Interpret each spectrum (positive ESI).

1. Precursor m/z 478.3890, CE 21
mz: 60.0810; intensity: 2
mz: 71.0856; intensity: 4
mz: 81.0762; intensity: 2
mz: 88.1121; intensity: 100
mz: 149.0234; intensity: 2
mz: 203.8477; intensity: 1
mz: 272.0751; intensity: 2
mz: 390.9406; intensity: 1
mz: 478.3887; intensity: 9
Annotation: Tentative composition C29H52NO4+. RT 27.9 min.
Annotated peaks: 88.1121 = C5H14N+; 478.3887 = C29H52NO4+ precursor

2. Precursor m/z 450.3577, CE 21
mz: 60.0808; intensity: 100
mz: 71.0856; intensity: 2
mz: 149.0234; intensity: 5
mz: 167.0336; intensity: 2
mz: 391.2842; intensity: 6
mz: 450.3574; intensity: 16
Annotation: Ion formula C27H48NO4+; adduct and structure open. RT 27.9 min.
Annotated peaks: 60.0808 = C3H10N+; 149.0234 = C8H5O3+; 391.2842 = C24H39O4+ (C3H9N lost); 450.3574 = C27H48NO4+ precursor

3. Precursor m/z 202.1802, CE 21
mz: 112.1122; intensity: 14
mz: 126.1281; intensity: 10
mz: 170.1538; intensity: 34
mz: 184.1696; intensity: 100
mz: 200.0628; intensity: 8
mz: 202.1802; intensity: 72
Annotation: C11H24NO2+; most likely C11H23NO2 as [M+H]+. No structure assigned. RT 27.9 min.
Possible structures for C11H23NO2 [M+H]+ (probability): 11-aminoundecanoicacid, NCCCCCCCCCCC(=O)O, p=11%; none of these, p=89%
Annotated peaks: 112.1122 = C7H14N+ (C4H10O2 lost); 126.1281 = C8H16N+ (C3H8O2 lost); 170.1538 = C10H20NO+ (CH4O lost); 184.1696 = C11H22NO+ (H2O lost); 202.1802 = C11H24NO2+ precursor

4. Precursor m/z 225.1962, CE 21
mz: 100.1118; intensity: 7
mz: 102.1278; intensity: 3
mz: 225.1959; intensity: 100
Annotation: Dicyclohexylurea, O=C(NC1CCCCC1)NC1CCCCC1; C13H24N2O, [M+H]+. No standard was run. Likely class: Organic carbonic acids and derivatives. RT 28.0 min.
Possible structures for C13H24N2O [M+H]+ (probability): Dicyclohexylurea, O=C(NC1CCCCC1)NC1CCCCC1, p=91%; none of these, p=9%
Annotated peaks: 100.1118 = C6H14N+ (*NC1CCCCC1); 102.1278 = C6H16N+; 225.1959 = C13H25N2O+ precursor

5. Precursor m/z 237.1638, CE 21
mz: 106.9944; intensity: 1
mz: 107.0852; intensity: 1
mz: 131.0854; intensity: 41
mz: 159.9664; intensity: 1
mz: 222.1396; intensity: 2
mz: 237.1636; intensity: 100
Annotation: Ion formula C18H21+; adduct and structure open. RT 28.0 min.
Annotated peaks: 131.0854 = C10H11+; 237.1636 = C18H21+ precursor

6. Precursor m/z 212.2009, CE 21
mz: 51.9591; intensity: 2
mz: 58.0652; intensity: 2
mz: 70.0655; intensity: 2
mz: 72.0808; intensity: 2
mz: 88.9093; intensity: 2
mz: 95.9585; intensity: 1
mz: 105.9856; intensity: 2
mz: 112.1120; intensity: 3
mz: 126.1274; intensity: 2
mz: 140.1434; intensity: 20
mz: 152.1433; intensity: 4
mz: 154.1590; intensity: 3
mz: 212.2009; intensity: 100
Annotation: Ion formula C13H26NO+; adduct and structure open. RT 28.0 min.
Annotated peaks: 58.0652 = C3H8N+; 70.0655 = C4H8N+; 72.0808 = C4H10N+; 112.1120 = C7H14N+; 126.1274 = C8H16N+ (C5H10O lost); 140.1434 = C9H18N+ (C4H8O lost); 152.1433 = C10H18N+ (C3H8O lost); 154.1590 = C10H20N+ (C3H6O lost); 212.2009 = C13H26NO+ precursor

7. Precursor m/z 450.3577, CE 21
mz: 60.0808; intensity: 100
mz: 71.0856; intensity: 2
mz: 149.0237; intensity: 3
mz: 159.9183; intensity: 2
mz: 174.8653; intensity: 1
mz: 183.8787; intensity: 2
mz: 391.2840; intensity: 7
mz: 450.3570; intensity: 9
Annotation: Ion formula C27H48NO4+; adduct and structure open. RT 28.1 min.
Annotated peaks: 60.0808 = C3H10N+; 391.2840 = C24H39O4+ (C3H9N lost); 450.3570 = C27H48NO4+ precursor

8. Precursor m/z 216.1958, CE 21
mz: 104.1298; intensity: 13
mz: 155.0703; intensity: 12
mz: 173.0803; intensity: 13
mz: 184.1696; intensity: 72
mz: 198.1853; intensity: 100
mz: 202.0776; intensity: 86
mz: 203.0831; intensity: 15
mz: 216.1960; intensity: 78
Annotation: Ion formula C12H26NO2+; adduct and structure open. RT 28.1 min.
Annotated peaks: 184.1696 = C11H22NO+ (CH4O lost); 198.1853 = C12H24NO+ (H2O lost); 216.1960 = C12H26NO2+ precursor

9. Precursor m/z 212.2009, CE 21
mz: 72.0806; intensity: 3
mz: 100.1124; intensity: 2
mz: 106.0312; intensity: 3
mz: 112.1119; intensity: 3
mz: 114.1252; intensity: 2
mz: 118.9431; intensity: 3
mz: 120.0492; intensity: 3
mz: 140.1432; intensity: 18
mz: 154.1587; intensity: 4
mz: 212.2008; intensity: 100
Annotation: Ion formula C13H26NO+; adduct and structure open. RT 28.2 min.
Annotated peaks: 72.0806 = C4H10N+; 100.1124 = C6H14N+; 112.1119 = C7H14N+; 140.1432 = C9H18N+ (C4H8O lost); 154.1587 = C10H20N+ (C3H6O lost); 212.2008 = C13H26NO+ precursor

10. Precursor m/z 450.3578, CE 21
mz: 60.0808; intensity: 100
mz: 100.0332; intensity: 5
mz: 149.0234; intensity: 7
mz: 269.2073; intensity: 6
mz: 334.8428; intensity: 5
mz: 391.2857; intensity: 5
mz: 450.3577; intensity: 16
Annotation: Ion formula C27H48NO4+; adduct and structure open. RT 28.2 min.
Annotated peaks: 60.0808 = C3H10N+; 149.0234 = C8H5O3+; 450.3577 = C27H48NO4+ precursor

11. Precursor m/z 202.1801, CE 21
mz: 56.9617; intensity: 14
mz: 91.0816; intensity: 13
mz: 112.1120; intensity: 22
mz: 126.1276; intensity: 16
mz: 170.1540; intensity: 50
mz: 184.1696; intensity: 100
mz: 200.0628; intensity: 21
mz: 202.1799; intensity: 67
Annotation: C11H24NO2+; most likely C11H23NO2 as [M+H]+. No structure assigned. RT 28.2 min.
Possible structures for C11H23NO2 [M+H]+ (probability): 11-aminoundecanoicacid, NCCCCCCCCCCC(=O)O, p=11%; none of these, p=89%
Annotated peaks: 112.1120 = C7H14N+ (C4H10O2 lost); 126.1276 = C8H16N+ (C3H8O2 lost); 170.1540 = C10H20NO+ (CH4O lost); 184.1696 = C11H22NO+ (H2O lost); 202.1799 = C11H24NO2+ precursor

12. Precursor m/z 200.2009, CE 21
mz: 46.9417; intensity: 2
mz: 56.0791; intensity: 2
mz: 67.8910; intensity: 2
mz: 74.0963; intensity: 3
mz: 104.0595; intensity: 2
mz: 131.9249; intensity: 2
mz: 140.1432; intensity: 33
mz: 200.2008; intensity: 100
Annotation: Ion formula C12H26NO+; adduct and structure open. RT 28.3 min.
Annotated peaks: 74.0963 = C4H12N+; 140.1432 = C9H18N+ (C3H8O lost); 200.2008 = C12H26NO+ precursor

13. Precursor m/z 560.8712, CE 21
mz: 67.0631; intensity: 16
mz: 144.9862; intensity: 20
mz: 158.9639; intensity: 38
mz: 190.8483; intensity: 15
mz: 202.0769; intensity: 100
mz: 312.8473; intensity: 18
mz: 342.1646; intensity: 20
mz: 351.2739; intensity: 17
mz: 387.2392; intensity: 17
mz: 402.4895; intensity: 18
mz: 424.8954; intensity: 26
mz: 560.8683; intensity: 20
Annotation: No annotation. RT 28.3 min.

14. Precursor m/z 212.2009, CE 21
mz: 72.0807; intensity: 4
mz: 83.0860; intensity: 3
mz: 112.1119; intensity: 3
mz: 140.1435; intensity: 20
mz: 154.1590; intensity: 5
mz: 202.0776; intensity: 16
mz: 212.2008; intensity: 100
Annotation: Ion formula C13H26NO+; adduct and structure open. RT 28.3 min.
Annotated peaks: 72.0807 = C4H10N+; 83.0860 = C6H11+; 112.1119 = C7H14N+; 140.1435 = C9H18N+ (C4H8O lost); 154.1590 = C10H20N+ (C3H6O lost); 212.2008 = C13H26NO+ precursor

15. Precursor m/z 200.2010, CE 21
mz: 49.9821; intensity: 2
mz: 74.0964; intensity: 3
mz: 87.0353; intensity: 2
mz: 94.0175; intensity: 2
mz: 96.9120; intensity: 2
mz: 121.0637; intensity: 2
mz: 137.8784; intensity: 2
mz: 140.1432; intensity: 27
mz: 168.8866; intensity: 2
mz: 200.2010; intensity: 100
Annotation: C12H26NO+; most likely C12H25NO as [M+H]+. No structure assigned. RT 28.4 min.
Annotated peaks: 74.0964 = C4H12N+; 140.1432 = C9H18N+ (C3H8O lost); 200.2010 = C12H26NO+ precursor

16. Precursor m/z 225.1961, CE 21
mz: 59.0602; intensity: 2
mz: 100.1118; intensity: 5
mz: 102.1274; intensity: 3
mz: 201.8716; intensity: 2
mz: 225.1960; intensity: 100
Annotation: Ion formula C13H25N2O+; adduct and structure open. RT 28.4 min.
Possible structures for C13H24N2O [M+H]+ (probability): Dicyclohexylurea, O=C(NC1CCCCC1)NC1CCCCC1, p=36%; none of these, p=64%
Annotated peaks: 59.0602 = C2H7N2+; 100.1118 = C6H14N+; 102.1274 = C6H16N+; 225.1960 = C13H25N2O+ precursor

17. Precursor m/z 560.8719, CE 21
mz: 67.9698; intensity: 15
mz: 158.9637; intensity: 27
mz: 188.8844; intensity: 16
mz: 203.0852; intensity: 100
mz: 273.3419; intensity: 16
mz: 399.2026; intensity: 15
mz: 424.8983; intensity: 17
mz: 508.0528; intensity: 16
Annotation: No confident match or formula. RT 28.5 min.

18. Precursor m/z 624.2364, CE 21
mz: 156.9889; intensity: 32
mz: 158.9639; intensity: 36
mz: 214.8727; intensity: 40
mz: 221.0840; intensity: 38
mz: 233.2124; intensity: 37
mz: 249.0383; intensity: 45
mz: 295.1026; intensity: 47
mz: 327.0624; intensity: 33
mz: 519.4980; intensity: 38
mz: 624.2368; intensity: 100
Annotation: Unknown. RT 28.5 min.

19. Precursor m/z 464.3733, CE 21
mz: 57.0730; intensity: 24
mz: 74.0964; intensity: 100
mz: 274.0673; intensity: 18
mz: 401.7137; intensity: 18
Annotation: Ion formula C28H50NO4+; adduct and structure open. RT 28.6 min.
Annotated peaks: 74.0964 = C4H12N+

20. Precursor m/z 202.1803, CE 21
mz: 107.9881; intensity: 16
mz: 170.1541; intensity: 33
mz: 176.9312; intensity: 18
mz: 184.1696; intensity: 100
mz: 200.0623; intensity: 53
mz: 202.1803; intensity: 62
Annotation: Ion formula C11H24NO2+; adduct and structure open. RT 28.6 min.
Possible structures for C11H23NO2 [M+H]+ (probability): 11-aminoundecanoicacid, NCCCCCCCCCCC(=O)O, p=30%; none of these, p=70%
Annotated peaks: 170.1541 = C10H20NO+ (CH4O lost); 184.1696 = C11H22NO+ (H2O lost); 202.1803 = C11H24NO2+ precursor

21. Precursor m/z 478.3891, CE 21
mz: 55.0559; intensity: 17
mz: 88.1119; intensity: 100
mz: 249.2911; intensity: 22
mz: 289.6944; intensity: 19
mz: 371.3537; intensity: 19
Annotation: Ion formula C29H52NO4+; adduct and structure open. Likely class: Steroids and steroid derivatives. RT 28.6 min.
Annotated peaks: 88.1119 = C5H14N+; 371.3537 = C26H45N+•

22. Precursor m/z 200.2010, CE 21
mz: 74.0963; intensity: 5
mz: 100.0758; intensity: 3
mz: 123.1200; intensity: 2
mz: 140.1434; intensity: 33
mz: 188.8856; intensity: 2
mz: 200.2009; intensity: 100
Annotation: Ion formula C12H26NO+; adduct and structure open. RT 28.7 min.
Annotated peaks: 74.0963 = C4H12N+; 100.0758 = C5H10NO+; 140.1434 = C9H18N+ (C3H8O lost); 200.2009 = C12H26NO+ precursor

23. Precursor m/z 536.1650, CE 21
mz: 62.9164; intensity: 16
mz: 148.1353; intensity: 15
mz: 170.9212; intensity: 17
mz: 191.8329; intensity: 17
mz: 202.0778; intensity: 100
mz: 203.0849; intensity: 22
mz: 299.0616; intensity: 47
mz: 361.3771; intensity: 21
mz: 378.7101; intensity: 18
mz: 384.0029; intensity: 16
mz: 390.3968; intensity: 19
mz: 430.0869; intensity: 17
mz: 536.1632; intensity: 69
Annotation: Unknown. RT 28.8 min.

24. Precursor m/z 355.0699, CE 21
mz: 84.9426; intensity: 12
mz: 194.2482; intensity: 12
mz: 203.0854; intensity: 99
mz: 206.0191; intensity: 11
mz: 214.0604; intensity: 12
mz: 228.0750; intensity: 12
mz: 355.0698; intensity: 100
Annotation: No annotation. RT 28.8 min.

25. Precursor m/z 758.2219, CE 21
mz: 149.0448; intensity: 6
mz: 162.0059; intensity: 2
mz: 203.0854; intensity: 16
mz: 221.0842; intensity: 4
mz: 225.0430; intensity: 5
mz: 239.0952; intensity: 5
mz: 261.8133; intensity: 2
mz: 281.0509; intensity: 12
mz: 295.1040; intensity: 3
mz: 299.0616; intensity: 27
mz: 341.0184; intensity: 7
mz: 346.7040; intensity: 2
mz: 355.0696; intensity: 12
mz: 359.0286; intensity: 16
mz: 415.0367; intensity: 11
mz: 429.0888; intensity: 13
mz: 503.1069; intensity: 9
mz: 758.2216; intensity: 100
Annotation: No annotation. RT 28.9 min.

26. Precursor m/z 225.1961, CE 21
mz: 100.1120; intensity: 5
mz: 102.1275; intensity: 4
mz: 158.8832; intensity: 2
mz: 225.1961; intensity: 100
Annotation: Ion formula C13H25N2O+; adduct and structure open. RT 28.9 min.
Possible structures for C13H24N2O [M+H]+ (probability): Dicyclohexylurea, O=C(NC1CCCCC1)NC1CCCCC1, p=36%; none of these, p=64%
Annotated peaks: 100.1120 = C6H14N+; 102.1275 = C6H16N+; 225.1961 = C13H25N2O+ precursor

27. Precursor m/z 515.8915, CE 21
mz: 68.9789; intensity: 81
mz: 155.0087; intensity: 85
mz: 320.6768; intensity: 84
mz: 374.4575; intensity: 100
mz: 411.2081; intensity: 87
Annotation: Unknown. RT 28.9 min.

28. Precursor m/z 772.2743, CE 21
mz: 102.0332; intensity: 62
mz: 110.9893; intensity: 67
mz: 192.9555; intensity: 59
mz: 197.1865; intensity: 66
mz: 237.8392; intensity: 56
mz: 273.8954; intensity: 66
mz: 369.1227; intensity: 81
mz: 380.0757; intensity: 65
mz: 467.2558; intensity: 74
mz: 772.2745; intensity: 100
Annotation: No confident match or formula. RT 29.0 min.

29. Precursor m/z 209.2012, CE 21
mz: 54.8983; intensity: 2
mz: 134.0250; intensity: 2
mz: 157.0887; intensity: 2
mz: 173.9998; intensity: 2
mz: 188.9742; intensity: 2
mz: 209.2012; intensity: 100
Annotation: Not annotated. RT 29.0 min.

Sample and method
Species: Homo sapiens; human cytomegalovirus
Mass spectrometer: Thermo Orbitrap Exploris 240
Preparation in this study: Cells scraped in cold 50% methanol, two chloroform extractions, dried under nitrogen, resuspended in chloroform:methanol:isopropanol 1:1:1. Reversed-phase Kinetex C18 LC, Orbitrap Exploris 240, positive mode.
Material: cultured primary fibroblast cells
Treatment: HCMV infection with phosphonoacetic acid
Dose: 100 ug/mL
Method: positive mode, reversed phase C18
Time: 72 hours post infection
Strain: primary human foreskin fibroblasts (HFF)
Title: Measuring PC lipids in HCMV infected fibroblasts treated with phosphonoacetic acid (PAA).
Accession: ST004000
